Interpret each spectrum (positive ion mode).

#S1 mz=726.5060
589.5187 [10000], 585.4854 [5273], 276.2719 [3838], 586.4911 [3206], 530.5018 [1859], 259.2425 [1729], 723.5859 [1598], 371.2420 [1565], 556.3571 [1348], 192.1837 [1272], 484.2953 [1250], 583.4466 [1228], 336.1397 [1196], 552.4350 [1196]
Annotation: phosphatidylethanolamine; PE 35:4; C40H72NO8P; [M+H]+. Sum composition; the individual chains are not resolved. Retention time: 9.9 min.
Annotated peaks: 259.2425 = C19H31+; 484.2953 = C26H45O6P+•; 583.4466 = C34H64O5P+; 585.4854 = C38H65O4+; 589.5187 = C38H69O4+

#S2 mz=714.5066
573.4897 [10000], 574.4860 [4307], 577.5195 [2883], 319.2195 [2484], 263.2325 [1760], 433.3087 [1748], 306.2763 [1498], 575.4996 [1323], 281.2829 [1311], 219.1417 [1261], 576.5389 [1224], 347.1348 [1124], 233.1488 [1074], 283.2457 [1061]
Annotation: Ion formula C39H73NO8P+; adduct and structure open. Retention time: 10.6 min.
Annotated peaks: 281.2829 = C19H37O+; 433.3087 = C23H46O5P+; 573.4897 = C37H65O4+; 577.5195 = C37H69O4+

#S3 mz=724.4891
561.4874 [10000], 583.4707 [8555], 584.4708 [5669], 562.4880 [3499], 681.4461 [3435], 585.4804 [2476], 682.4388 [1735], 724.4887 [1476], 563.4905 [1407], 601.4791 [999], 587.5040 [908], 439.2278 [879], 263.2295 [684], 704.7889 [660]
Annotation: Best ion formula, uncertain: C38H72NNaO8P+. Retention time: 12.1 min.
Annotated peaks: 601.4791 = C36H66NaO5+; 681.4461 = C36H67NaO8P+ loss of C2H5N; 682.4388 = C35H66NNaO8P+ loss of C3H6; 724.4887 = C38H72NNaO8P+ (precursor)

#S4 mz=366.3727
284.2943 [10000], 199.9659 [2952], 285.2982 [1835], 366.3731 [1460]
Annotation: C24H48NO+; most likely C24H47NO as [M+H]+. No structure assigned. Retention time: 9.6 min.
Annotated peaks: 284.2943 = C18H38NO+ loss of C6H10; 366.3731 = C24H48NO+ (precursor)
Candidates for C24H47NO [M+H]+, with the chance of each: 0.47 N-cyclohexyloctadecanamide, CCCCCCCCCCCCCCCCCC(=O)NC1CCCCC1; 0.53 other

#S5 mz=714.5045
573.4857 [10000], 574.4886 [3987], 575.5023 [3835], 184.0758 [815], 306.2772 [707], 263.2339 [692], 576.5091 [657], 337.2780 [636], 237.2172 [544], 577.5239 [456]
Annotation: Ion formula C39H73NO8P+; adduct and structure open. Retention time: 10.0 min.
Annotated peaks: 184.0758 = C12H10NO+; 573.4857 = C37H65O4+; 575.5023 = C37H67O4+

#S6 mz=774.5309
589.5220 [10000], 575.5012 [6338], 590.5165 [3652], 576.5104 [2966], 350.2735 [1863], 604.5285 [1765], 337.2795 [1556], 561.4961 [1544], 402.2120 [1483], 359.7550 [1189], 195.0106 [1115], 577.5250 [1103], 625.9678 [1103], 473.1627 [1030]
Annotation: PS 35:2, C41H76NO10P, [M+H]+; phosphatidylserine by its class-specific fragments. Retention time: 12.2 min.
Annotated peaks: 575.5012 = C37H67O4+; 576.5104 = C33H71NO4P+; 590.5165 = C37H68NO4+; 604.5285 = C38H70NO4+

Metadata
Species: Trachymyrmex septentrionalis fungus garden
Instrument: maXis
Run details: material: fungus garden; method: C18 reversed phase, ESI, maXis Q-TOF; extract: dichloromethane/methanol
Data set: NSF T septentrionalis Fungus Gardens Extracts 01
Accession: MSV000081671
